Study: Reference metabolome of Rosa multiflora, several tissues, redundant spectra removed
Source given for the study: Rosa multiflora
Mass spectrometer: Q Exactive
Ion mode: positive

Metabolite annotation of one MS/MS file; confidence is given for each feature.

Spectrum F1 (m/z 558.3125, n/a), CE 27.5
++++ (> 50 %): 69.0707 [C5H9+] 85.0291 [C4H5O2+] 111.1173 [C8H15+] 129.1276 [C8H17O+]. +++ (15–50 %): 89.0603 [C4H9O2+] 199.1694 [C12H23O2+] 217.1799 [C12H25O3+]. ++ (4–15 %): 55.0551 [C4H7+] 57.0708 [C4H9+] 69.0343 [C4H5O+] 71.0501 [C4H7O+] 71.0864 [C5H11+] 73.0655 [C4H9O+] 81.0342 [C5H5O+] 97.0290 [C5H5O2+] 127.0392 [C6H7O3+] 145.0496 [C6H9O4+] 163.0600 [C6H11O5+].
Result: Ion C24H48NO13+, likely [M+NH4]+ of C24H44O13; structure open. Likely class: Fatty Acyls.

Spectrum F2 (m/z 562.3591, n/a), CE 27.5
++++ (> 50 %): 81.0342 [C5H5O+] 267.1594 [C15H23O4+]. +++ (15–50 %): 55.0552 [C4H7+] 57.0344 [C3H5O+] 67.0551 [C5H7+] 79.0551 [C6H7+] 81.0706 [C6H9+] 83.0862 [C6H11+] 91.0549 [C7H7+] 95.0497 [C6H7O+] 105.0705 [C8H9+] 119.0861 [C9H11+] 193.1224 [C12H17O2+] 211.1324 [C12H19O3+] 285.1696 [C15H25O5+] 459.2739 [C27H39O6+] 477.2839 [C27H41O7+]. ++ (4–15 %): 157.1014 [C12H13+].
Result: Ion C28H52NO10+, likely [M+NH4]+ of C28H48O10; structure open.

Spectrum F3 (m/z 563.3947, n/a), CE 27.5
++++ (> 50 %): 67.0551 [C5H7+] 81.0706 [C6H9+]. +++ (15–50 %): 79.0550 [C6H7+] 91.0549 [C7H7+] 93.0705 [C7H9+] 95.0861 [C7H11+] 105.0704 [C8H9+] 107.0860 [C8H11+] 109.1016 [C8H13+] 119.0859 [C9H11+] 121.1015 [C9H13+] 123.1173 [C9H15+] 147.1170 [C11H15+] 261.2218 [C18H29O+] 267.1590 [C15H23O4+] 285.1697 [C15H25O5+] 335.2580 [C21H35O3+] 545.3839 [C33H53O6+].
Result: Composition C33H55O7+; not identified further.

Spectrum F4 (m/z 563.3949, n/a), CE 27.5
++++ (> 50 %): 67.0551 [C5H7+] 79.0549 [C6H7+] 81.0706 [C6H9+] 93.0705 [C7H9+] 95.0862 [C7H11+] 545.3835 [C33H53O6+]. +++ (15–50 %): 55.0552 [C4H7+] 91.0549 [C7H7+] 105.0705 [C8H9+] 107.0860 [C8H11+] 109.1017 [C8H13+] 119.0859 [C9H11+] 121.1016 [C9H13+] 131.0859 [C10H11+] 133.1015 [C10H13+] 211.1328 [C12H19O3+] 527.3735 [C33H51O5+] 563.3943 [precursor].
Result: Composition C33H55O7+; not identified further.

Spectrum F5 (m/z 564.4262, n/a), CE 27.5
++++ (> 50 %): 67.0551 [C5H7+] 81.0706 [C6H9+] 93.0705 [C7H9+] 269.1750 [C15H25O4+] 335.2582 [C21H35O3+] 529.3890 [C33H53O5+]. +++ (15–50 %): 55.0551 [C4H7+] 69.0707 [C5H9+] 79.0550 [C6H7+] 91.0548 [C7H7+] 95.0862 [C7H11+] 105.0705 [C8H9+] 107.0859 [C8H11+] 121.1015 [C9H13+] 135.1171 [C10H15+] 149.1326 [C11H17+] 177.1278 [C12H17O+] 219.1387 [C14H19O2+].
Result: Ion C33H58NO6+, likely [M+NH4]+ of C33H54O6; structure open.

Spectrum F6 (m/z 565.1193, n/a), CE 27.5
++++ (> 50 %): 317.0658 [C16H13O7+]. ++ (4–15 %): 69.0344 [C4H5O+] 81.0342 [C5H5O+] 85.0291 [C4H5O2+] 87.0084 [C3H3O3+] 97.0290 [C5H5O2+] 109.0289 [C6H5O2+] 127.0392 [C6H7O3+] 153.0184 [C7H5O4+] 159.0292 [C6H7O5+] 285.0390 [C15H9O6+] 302.0424 [C15H10O7+•]. + (≤ 4 %): 53.0395 99.0449 105.0188 145.0499 229.0495 274.0474.
Result: Isorhamnetin 3-(6''-malonylglucoside), COc1cc(-c2oc3cc(O)cc(O)c3c(=O)c2OC2OC(COC(=O)CC(=O)O)C(O)C(O)C2O)ccc1O or a close isomer (C25H24O15, [M+H]+). Likely class: Flavonoids.
Ranked candidates for C25H24O15 [M+H]+: Isorhamnetin 3-(6''-malonylglucoside), COc1cc(-c2oc3cc(O)cc(O)c3c(=O)c2OC2OC(COC(=O)CC(=O)O)C(O)C(O)C2O)ccc1O, p=0.48; other, p=0.52

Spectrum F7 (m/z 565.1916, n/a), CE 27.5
++++ (> 50 %): 137.0599 [C8H9O2+] 181.0497 [C9H9O4+] 251.0918 [C13H15O5+] 565.1917 [precursor]. +++ (15–50 %): 55.0188 [C3H3O+] 103.0548 [C8H7+] 131.0494 [C9H7O+] 151.0392 [C8H7O3+] 163.0755 [C10H11O2+] 167.0706 [C9H11O3+] 177.0550 [C10H9O3+] 191.0706 [C11H11O3+] 289.1074 [C16H17O5+] 403.1393 [C21H23O8+]. ++ (4–15 %): 85.0291 [C4H5O2+] 145.0649 [C10H9O+] 173.0601 [C11H9O2+] 219.0656 [C12H11O4+].
Result: Composition C27H33O13+; not identified further. Likely class: Lignan glycosides.

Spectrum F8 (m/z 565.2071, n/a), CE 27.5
++++ (> 50 %): 167.0705 [C9H11O3+]. +++ (15–50 %): 91.0549 [C7H7+] 103.0547 [C8H7+] 133.0286 [C8H5O2+] 137.0599 [C8H9O2+] 181.0498 [C9H9O4+] 191.0705 [C11H11O3+] 329.1023 [C18H17O6+] 565.2068 [precursor]. ++ (4–15 %): 105.0704 [C8H9+] 107.0496 [C7H7O+] 115.0547 [C9H7+] 123.0444 [C7H7O2+] 131.0494 [C9H7O+] 149.0599 [C9H9O2+] 151.0756 [C9H11O2+] 161.0600 [C10H9O2+] 165.0550 [C9H9O3+].
Result: Composition C31H33O10+; not identified further.

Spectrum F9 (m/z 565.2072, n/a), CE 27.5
++++ (> 50 %): 167.0704 [C9H11O3+]. +++ (15–50 %): 91.0548 [C7H7+] 103.0547 [C8H7+] 133.0286 [C8H5O2+] 137.0598 [C8H9O2+] 181.0497 [C9H9O4+] 191.0703 [C11H11O3+] 329.1021 [C18H17O6+] 565.2067 [precursor]. ++ (4–15 %): 105.0704 [C8H9+] 107.0496 [C7H7O+] 115.0547 [C9H7+] 123.0444 [C7H7O2+] 131.0493 [C9H7O+] 149.0598 [C9H9O2+] 151.0754 [C9H11O2+] 161.0599 [C10H9O2+] 235.0961 [C13H15O4+].
Result: Composition C31H33O10+; not identified further.

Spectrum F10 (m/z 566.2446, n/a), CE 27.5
++++ (> 50 %): 83.0499 [C5H7O+] 125.0601 [C7H9O2+] 145.1013 [C11H13+] 163.1117 [C11H15O+] 173.0964 [C12H13O+] 215.1069 [C14H15O2+] 233.1173 [C14H17O3+] 251.1280 [C14H19O4+]. +++ (15–50 %): 93.0709 [C7H9+] 97.0653 [C6H9O+] 105.0702 [C8H9+] 109.0652 [C7H9O+] 121.0651 [C8H9O+] 137.0600 [C8H9O2+] 143.0704 [C7H11O3+] 159.1170 [C12H15+] 187.1118 [C13H15O+] 205.1229 [C13H17O2+].
Result: Ion C24H40NO14+, likely [M+NH4]+ of C24H36O14; structure open.

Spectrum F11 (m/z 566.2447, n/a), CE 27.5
++++ (> 50 %): 83.0498 [C5H7O+] 97.0653 [C6H9O+] 125.0601 [C7H9O2+] 143.0705 [C7H11O3+] 145.1015 [C11H13+] 173.0964 [C12H13O+] 187.1121 [C13H15O+] 205.1228 [C13H17O2+] 215.1067 [C14H15O2+] 233.1176 [C14H17O3+]. +++ (15–50 %): 69.0708 [C5H9+] 105.0704 [C8H9+] 121.0653 [C8H9O+] 131.0856 [C10H11+] 159.1169 [C12H15+] 163.1117 [C11H15O+] 191.1069 [C12H15O2+] 251.1279 [C14H19O4+].
Result: Ion C24H40NO14+, likely [M+NH4]+ of C24H36O14; structure open.

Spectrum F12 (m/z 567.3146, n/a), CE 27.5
++++ (> 50 %): 567.3141 [precursor]. ++ (4–15 %): 283.1519 [C13H24NaO5+] 339.1778 [C16H28NaO6+]. + (≤ 4 %): 67.0551 [C5H7+] 79.0550 [C6H7+] 81.0342 [C5H5O+] 81.0705 [C6H9+] 85.0292 [C4H5O2+] 91.0549 [C7H7+] 93.0706 [C7H9+] 95.0863 [C7H11+] 105.0704 [C8H9+] 107.0857 [C8H11+] 119.0857 [C9H11+] 121.1015 [C9H13+] 131.0862 [C10H11+] 133.1015 [C10H13+] 157.1018 [C12H13+].
Result: Ion C28H48NaO10+, likely [M+Na]+ of C28H48O10; structure open.

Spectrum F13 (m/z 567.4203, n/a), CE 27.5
++++ (> 50 %): 91.0549 [C7H7+] 93.0705 [C7H9+] 105.0704 [C8H9+] 107.0860 [C8H11+] 119.0859 [C9H11+] 121.1015 [C9H13+] 133.1013 [C10H13+] 145.1012 [C11H13+]. +++ (15–50 %): 79.0549 [C6H7+] 81.0706 [C6H9+] 95.0862 [C7H11+] 109.1016 [C8H13+] 131.0856 [C10H11+] 135.1170 [C10H15+] 143.0856 [C11H11+] 157.1014 [C12H13+] 159.1170 [C12H15+] 567.4189 [precursor].
Result: Ion C40H55O2+, likely [M+H]+ of C40H54O2; structure open. Likely class: Prenol lipids.

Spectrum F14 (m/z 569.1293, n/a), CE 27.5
++++ (> 50 %): 105.0339 [C7H5O+] 303.0500 [C15H11O7+]. ++ (4–15 %): 53.0395 [C4H5+] 153.0184 [C7H5O4+] 229.0499 [C13H9O4+] 267.0862 [C13H15O6+]. + (≤ 4 %): 79.0550 85.0291 95.0497 97.0288 123.0444 127.0394 137.0233 249.0763 257.0442.
Result: Composition C28H25O13+; not identified further. Likely class: Flavonoids.

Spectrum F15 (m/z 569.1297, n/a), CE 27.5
++++ (> 50 %): 105.0340 [C7H5O+] 303.0502 [C15H11O7+]. +++ (15–50 %): 249.0760 [C13H13O5+]. ++ (4–15 %): 53.0395 [C4H5+] 69.0344 [C4H5O+] 81.0343 [C5H5O+] 95.0498 [C6H7O+] 97.0291 [C5H5O2+] 109.0289 [C6H5O2+] 123.0444 [C7H7O2+] 127.0394 [C6H7O3+] 153.0182 [C7H5O4+] 167.0705 [C9H11O3+] 229.0498 [C13H9O4+]. + (≤ 4 %): 79.0551 85.0291 137.0234 137.0602.
Result: Composition C28H25O13+; not identified further. Likely class: Flavonoids.

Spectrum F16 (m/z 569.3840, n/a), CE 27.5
++++ (> 50 %): 67.0551 [C5H7+] 79.0549 [C6H7+] 569.3828 [precursor]. +++ (15–50 %): 55.0551 [C4H7+] 81.0706 [C6H9+] 91.0548 [C7H7+] 93.0705 [C7H9+] 95.0497 [C6H7O+] 95.0861 [C7H11+] 105.0703 [C8H9+] 107.0860 [C8H11+] 117.0702 [C9H9+] 119.0859 [C9H11+] 121.1015 [C9H13+] 123.0443 [C7H7O2+] 131.0856 [C10H11+] 135.1170 [C10H15+] 235.1328 [C14H19O3+].
Result: Composition C35H53O6+; not identified further.

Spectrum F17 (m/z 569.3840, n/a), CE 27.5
++++ (> 50 %): 67.0551 [C5H7+] 79.0549 [C6H7+] 569.3828 [precursor]. +++ (15–50 %): 55.0551 [C4H7+] 81.0706 [C6H9+] 91.0548 [C7H7+] 93.0705 [C7H9+] 95.0497 [C6H7O+] 95.0861 [C7H11+] 105.0703 [C8H9+] 107.0860 [C8H11+] 117.0702 [C9H9+] 119.0859 [C9H11+] 121.1015 [C9H13+] 123.0443 [C7H7O2+] 131.0856 [C10H11+] 135.1170 [C10H15+] 235.1328 [C14H19O3+].
Result: Composition C35H53O6+; not identified further.

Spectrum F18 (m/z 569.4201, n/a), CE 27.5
++++ (> 50 %): 67.0551 [C5H7+] 79.0549 [C6H7+] 81.0706 [C6H9+] 91.0548 [C7H7+] 93.0704 [C7H9+] 569.4202 [precursor]. +++ (15–50 %): 55.0552 [C4H7+] 69.0707 [C5H9+] 95.0861 [C7H11+] 105.0703 [C8H9+] 107.0859 [C8H11+] 109.1016 [C8H13+] 119.0857 [C9H11+] 121.1014 [C9H13+] 131.0857 [C10H11+] 133.1012 [C10H13+] 145.1014 [C11H13+]. ++ (4–15 %): 117.0700 [C9H9+].
Result: Composition C36H57O5+; not identified further.

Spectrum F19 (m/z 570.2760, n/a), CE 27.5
++++ (> 50 %): 81.0706 [C6H9+] 147.1170 [C11H15+] 229.1438 [C12H21O4+] 337.1645 355.1755. +++ (15–50 %): 67.0552 [C5H7+] 69.0343 [C4H5O+] 81.0343 [C5H5O+] 85.0292 [C4H5O2+] 91.0549 [C7H7+] 105.0703 [C8H9+] 109.0288 [C6H5O2+] 119.0860 [C9H11+] 121.1015 [C9H13+] 123.1171 [C9H15+] 127.0393 [C6H7O3+] 165.1277 [C11H17O+] 373.1870 [C18H29O8+].
Result: Ion C24H44NO14+, likely [M+NH4]+ of C24H40O14; structure open.

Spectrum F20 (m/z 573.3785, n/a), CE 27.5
++++ (> 50 %): 99.0810 [C6H11O+] 573.3794 [precursor]. +++ (15–50 %): 73.0292 [C3H5O2+] 107.0861 [C8H11+] 119.0858 [C9H11+] 127.0756 [C7H11O2+] 423.3266 [C29H43O2+]. ++ (4–15 %): 81.0706 [C6H9+] 93.0705 [C7H9+] 95.0860 [C7H11+] 105.0703 [C8H9+] 109.1015 [C8H13+] 121.1014 [C9H13+] 133.1013 [C10H13+] 135.1170 [C10H15+] 145.1012 [C11H13+] 147.1169 [C11H15+] 189.1637 [C14H21+].
Result: Composition C34H53O7+; not identified further.

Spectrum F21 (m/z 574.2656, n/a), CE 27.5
++++ (> 50 %): 137.0600 [C8H9O2+] 161.0600 [C10H9O2+] 189.0911 [C12H13O2+] 207.1016 [C12H15O3+]. +++ (15–50 %): 107.0497 [C7H7O+] 151.0754 [C9H11O2+] 161.0963 [C11H13O+] 163.0753 [C10H11O2+] 175.0755 [C11H11O2+] 219.1023 [C13H15O3+] 297.1122 [C18H17O4+] 331.1548 [C19H23O5+]. ++ (4–15 %): 91.0548 [C7H7+] 147.0436 [C9H7O2+] 195.1019 [C11H15O3+] 311.1284 [C19H19O4+] 321.1134 [C20H17O4+] 479.2066 [C28H31O7+].
Result: Ion C30H40NO10+, likely [M+NH4]+ of C30H36O10; structure open.
Ranked candidates for C30H36O10 [M+NH4]+: COc1cc(C(O)C(CO)Oc2ccc(C3Oc4c(OC)cc(CCCO)cc4C3CO)cc2OC)ccc1O, p=0.38; other, p=0.62

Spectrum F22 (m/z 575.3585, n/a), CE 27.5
++++ (> 50 %): 67.0551 [C5H7+] 79.0550 [C6H7+] 81.0706 [C6H9+] 91.0549 [C7H7+] 93.0706 [C7H9+] 105.0704 [C8H9+] 119.0860 [C9H11+] 291.1956 [C18H27O3+] 575.3558 [precursor]. +++ (15–50 %): 55.0552 [C4H7+] 69.0707 [C5H9+] 73.0293 [C3H5O2+] 81.0342 [C5H5O+] 95.0862 [C7H11+] 107.0860 [C8H11+] 211.1329 [C12H19O3+] 273.1851 [C18H25O2+] 557.3421.
Result: Composition C33H51O8+; not identified further.

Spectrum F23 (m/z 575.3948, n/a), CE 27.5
++++ (> 50 %): 67.0551 [C5H7+] 79.0550 [C6H7+] 81.0706 [C6H9+] 91.0548 [C7H7+] 93.0705 [C7H9+] 95.0861 [C7H11+] 105.0704 [C8H9+] 107.0859 [C8H11+] 109.1016 [C8H13+] 119.0858 [C9H11+] 557.3842 [C34H53O6+] 575.3943 [precursor]. +++ (15–50 %): 121.1014 [C9H13+] 131.0857 [C10H11+] 133.1013 [C10H13+] 145.1013 [C11H13+] 159.1171 [C12H15+] 173.1327 [C13H17+].
Result: Composition C34H55O7+; not identified further. Likely class: Steroids and steroid derivatives.

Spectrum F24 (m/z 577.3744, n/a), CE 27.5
++++ (> 50 %): 55.0552 [C4H7+] 67.0551 [C5H7+] 79.0550 [C6H7+] 81.0706 [C6H9+] 91.0549 [C7H7+] 93.0705 [C7H9+] 95.0862 [C7H11+] 105.0704 [C8H9+] 107.0860 [C8H11+]. +++ (15–50 %): 97.1016 [C7H13+] 109.1017 [C8H13+] 119.0860 [C9H11+] 121.1017 [C9H13+] 131.0859 [C10H11+] 133.1015 [C10H13+] 227.1277 [C12H19O4+] 541.3531 [C33H49O6+] 559.3627 [C33H51O7+].
Result: Composition C33H53O8+; not identified further.

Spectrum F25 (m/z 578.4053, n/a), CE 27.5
++++ (> 50 %): 93.0704 [C7H9+] 95.0861 [C7H11+] 163.1118 [C11H15O+] 227.1279 [C12H19O4+] 283.1540 [C15H23O5+] 335.2582 [C21H35O3+] 543.3690 [C33H51O6+]. +++ (15–50 %): 55.0551 [C4H7+] 67.0551 [C5H7+] 79.0550 [C6H7+] 81.0706 [C6H9+] 91.0549 [C7H7+] 105.0704 [C8H9+] 107.0860 [C8H11+] 119.0856 [C9H11+] 121.1016 [C9H13+] 135.1170 [C10H15+] 145.1011 [C11H13+].
Result: Ion C33H56NO7+, likely [M+NH4]+ of C33H52O7; structure open.

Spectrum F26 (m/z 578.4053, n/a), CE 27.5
++++ (> 50 %): 93.0705 [C7H9+] 227.1280 [C12H19O4+] 335.2583 [C21H35O3+] 543.3688 [C33H51O6+]. +++ (15–50 %): 55.0551 [C4H7+] 67.0551 [C5H7+] 79.0551 [C6H7+] 81.0706 [C6H9+] 91.0549 [C7H7+] 95.0861 [C7H11+] 107.0861 [C8H11+] 117.0703 [C9H9+] 121.1014 [C9H13+] 135.1170 [C10H15+] 145.1015 [C11H13+] 163.1119 [C11H15O+] 283.1543 [C15H23O5+]. ++ (4–15 %): 119.0859 [C9H11+].
Result: Ion C33H56NO7+, likely [M+NH4]+ of C33H52O7; structure open.

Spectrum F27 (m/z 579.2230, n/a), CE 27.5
++++ (> 50 %): 137.0599 [C8H9O2+] 167.0705 [C9H11O3+] 191.0704 [C11H11O3+] 547.1970 [C31H31O9+]. +++ (15–50 %): 81.0342 [C5H5O+] 103.0548 [C8H7+] 131.0493 [C9H7O+] 145.0652 [C10H9O+] 147.0443 [C9H7O2+] 151.0392 [C8H7O3+] 151.0755 [C9H11O2+] 161.0599 [C10H9O2+] 163.0758 [C10H11O2+] 181.0497 [C9H9O4+] 579.2216 [precursor]. ++ (4–15 %): 91.0548 [C7H7+] 105.0705 [C8H9+] 119.0496 [C8H7O+].
Result: Composition C32H35O10+; not identified further.

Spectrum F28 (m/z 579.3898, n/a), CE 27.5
++++ (> 50 %): 67.0551 [C5H7+] 79.0550 [C6H7+] 81.0706 [C6H9+] 93.0705 [C7H9+] 95.0862 [C7H11+]. +++ (15–50 %): 55.0551 [C4H7+] 91.0549 [C7H7+] 105.0703 [C8H9+] 107.0861 [C8H11+] 109.1016 [C8H13+] 119.0859 [C9H11+] 121.1015 [C9H13+] 131.0858 [C10H11+] 133.1016 [C10H13+] 135.1168 [C10H15+] 145.1013 [C11H13+] 301.1651 [C15H25O6+] 561.3777 [C33H53O7+].
Result: Composition C33H55O8+; not identified further.

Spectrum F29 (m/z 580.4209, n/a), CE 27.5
++++ (> 50 %): 67.0551 [C5H7+] 79.0550 [C6H7+] 81.0342 [C5H5O+] 81.0706 [C6H9+] 91.0549 [C7H7+] 93.0704 [C7H9+] 95.0861 [C7H11+] 193.1226 [C12H17O2+] 211.1329 [C12H19O3+] 285.1700 [C15H25O5+] 335.2585 [C21H35O3+] 545.3834 [C33H53O6+]. +++ (15–50 %): 55.0552 [C4H7+] 83.0499 [C5H7O+] 83.0862 [C6H11+] 95.0496 [C6H7O+] 105.0704 [C8H9+] 119.0861 [C9H11+].
Result: Ion C33H58NO7+, likely [M+NH4]+ of C33H54O7; structure open.
